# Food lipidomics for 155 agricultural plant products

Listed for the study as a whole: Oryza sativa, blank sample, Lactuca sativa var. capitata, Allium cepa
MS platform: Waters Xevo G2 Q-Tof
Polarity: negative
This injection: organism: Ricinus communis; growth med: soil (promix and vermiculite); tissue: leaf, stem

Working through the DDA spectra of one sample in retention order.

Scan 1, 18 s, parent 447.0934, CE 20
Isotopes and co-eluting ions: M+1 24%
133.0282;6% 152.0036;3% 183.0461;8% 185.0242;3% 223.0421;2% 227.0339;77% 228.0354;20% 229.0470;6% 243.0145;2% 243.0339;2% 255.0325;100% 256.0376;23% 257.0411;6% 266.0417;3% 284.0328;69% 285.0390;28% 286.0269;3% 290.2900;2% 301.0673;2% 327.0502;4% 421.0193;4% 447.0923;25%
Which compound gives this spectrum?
[M-H]- of Kaempferol-3-O-glucoside (C21H20O11); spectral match. O=c1c(OC2OC(CO)C(O)C(O)C2O)c(-c2ccc(O)cc2)oc2cc(O)cc(O)c12 Stereochemistry is not determined. (Phenylpropanoids and polyketides / Flavonoids).
Peak formulas, by exact mass: 183.0461 C12H7O2-; 227.0339 C13H7O4-; 284.0328 C15H8O6-•; 447.0923 C21H19O11- precursor

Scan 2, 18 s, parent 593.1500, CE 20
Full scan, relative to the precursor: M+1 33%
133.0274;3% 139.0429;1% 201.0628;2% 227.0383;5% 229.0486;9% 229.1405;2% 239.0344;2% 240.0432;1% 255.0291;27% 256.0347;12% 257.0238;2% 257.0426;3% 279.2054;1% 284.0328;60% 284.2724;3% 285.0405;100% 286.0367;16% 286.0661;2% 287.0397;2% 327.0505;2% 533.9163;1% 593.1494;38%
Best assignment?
C27H30O15, seen as [M-H]-. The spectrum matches kaempferol-3-O-rutinoside, CC1OC(OCC2OC(Oc3c(-c4ccc(O)cc4)oc4cc(O)cc(O)c4c3=O)C(O)C(O)C2O)C(O)C(O)C1O (MSI level 2). Ambiguous: Kaempferol-3-O-glucoside-3''-rhamnoside (CC1OC(OC2C(O)C(CO)OC(Oc3c(-c4ccc(O)cc4)oc4cc(O)cc(O)c4c3=O)C2O)C(O)C(O)C1O) fits too.
Peak formulas, by exact mass: 284.0328 C15H8O6-•; 285.0405 C15H9O6-; 327.0505 C17H11O7-; 593.1494 C27H29O15- precursor

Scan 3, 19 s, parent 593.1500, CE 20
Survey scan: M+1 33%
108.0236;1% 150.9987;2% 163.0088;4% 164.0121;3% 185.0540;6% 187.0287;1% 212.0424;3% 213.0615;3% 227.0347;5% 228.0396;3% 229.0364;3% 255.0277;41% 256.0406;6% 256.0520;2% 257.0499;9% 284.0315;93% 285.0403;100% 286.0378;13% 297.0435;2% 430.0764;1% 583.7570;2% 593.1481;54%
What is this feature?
Putatively kaempferol-3-O-rutinoside (C27H30O15, [M-H]-): CC1OC(OCC2OC(Oc3c(-c4ccc(O)cc4)oc4cc(O)cc(O)c4c3=O)C(O)C(O)C2O)C(O)C(O)C1O The spectrum does not separate it from Kaempferol-3-O-glucoside-3''-rhamnoside (CC1OC(OC2C(O)C(CO)OC(Oc3c(-c4ccc(O)cc4)oc4cc(O)cc(O)c4c3=O)C2O)C(O)C(O)C1O). Compound class: Flavonoids.
Peak formulas, by exact mass: 227.0347 C13H7O4-; 257.0499 C7H13O10-; 284.0315 C15H8O6-•; 285.0403 C15H9O6-; 593.1481 C27H29O15- precursor

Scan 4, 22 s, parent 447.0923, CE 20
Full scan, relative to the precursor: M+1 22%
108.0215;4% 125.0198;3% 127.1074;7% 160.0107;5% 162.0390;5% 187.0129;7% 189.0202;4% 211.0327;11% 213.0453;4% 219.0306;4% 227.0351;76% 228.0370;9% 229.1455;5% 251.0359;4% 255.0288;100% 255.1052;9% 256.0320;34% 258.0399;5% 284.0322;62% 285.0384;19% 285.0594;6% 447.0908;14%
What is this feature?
Kaempferol-3-O-glucoside, C21H20O11, [M-H]-, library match (level 2). SMILES O=c1c(OC2OC(CO)C(O)C(O)C2O)c(-c2ccc(O)cc2)oc2cc(O)cc(O)c12 Stereochemistry is not determined.
Peak formulas, by exact mass: 227.0351 C13H7O4-; 284.0322 C15H8O6-•; 447.0908 C21H19O11- precursor

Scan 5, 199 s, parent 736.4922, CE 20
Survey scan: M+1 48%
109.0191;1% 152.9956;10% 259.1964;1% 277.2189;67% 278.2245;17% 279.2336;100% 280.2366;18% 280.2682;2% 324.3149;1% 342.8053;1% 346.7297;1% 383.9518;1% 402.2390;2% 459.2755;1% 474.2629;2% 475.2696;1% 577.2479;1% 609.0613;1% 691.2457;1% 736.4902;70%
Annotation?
C41H71NO8P-; most likely C41H72NO8P as [M-H]-. No structure assigned. Estimated probability 0.96.
Peak formulas, by exact mass: 152.9956 C3H6O5P-; 277.2189 C18H29O2-; 279.2336 C18H31O2-; 736.4902 C41H71NO8P- precursor

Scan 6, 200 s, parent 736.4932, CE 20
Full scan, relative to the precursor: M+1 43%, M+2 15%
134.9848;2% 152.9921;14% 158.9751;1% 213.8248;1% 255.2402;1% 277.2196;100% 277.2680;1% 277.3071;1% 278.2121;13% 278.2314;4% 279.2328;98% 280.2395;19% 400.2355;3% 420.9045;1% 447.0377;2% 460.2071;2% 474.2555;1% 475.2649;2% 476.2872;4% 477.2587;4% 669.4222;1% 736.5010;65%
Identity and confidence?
C41H72NO8P, seen as [M-H]-: PE 18:2_18:3. Class: phosphatidylethanolamine.
Peak formulas, by exact mass: 278.2121 C17H28NO2-; 279.2328 C18H31O2-

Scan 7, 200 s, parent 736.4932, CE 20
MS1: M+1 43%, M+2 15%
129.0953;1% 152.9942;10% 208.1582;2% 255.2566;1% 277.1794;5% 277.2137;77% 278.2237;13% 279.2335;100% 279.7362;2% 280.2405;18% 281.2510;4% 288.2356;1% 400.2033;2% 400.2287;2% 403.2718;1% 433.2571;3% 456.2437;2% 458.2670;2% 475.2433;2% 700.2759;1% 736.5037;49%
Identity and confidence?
C41H71NO8P-; most likely C41H72NO8P as [M-H]-. No structure assigned. Class: Glycerophospholipids. Estimated probability 0.96.
Peak formulas, by exact mass: 277.1794 C17H25O3-; 279.2335 C18H31O2-

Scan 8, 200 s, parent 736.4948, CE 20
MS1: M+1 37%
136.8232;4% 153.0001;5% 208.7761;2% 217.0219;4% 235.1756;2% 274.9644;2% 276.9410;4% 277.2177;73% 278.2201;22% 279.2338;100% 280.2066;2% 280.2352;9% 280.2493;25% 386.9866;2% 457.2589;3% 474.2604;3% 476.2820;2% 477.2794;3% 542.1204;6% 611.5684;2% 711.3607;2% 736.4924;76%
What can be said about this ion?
C41H71NO8P-; most likely C41H72NO8P as [M-H]-. No structure assigned. Class: Glycerophospholipids. Estimated probability 0.95.
Peak formulas, by exact mass: 277.2177 C18H29O2-; 279.2338 C18H31O2-; 736.4924 C41H71NO8P- precursor
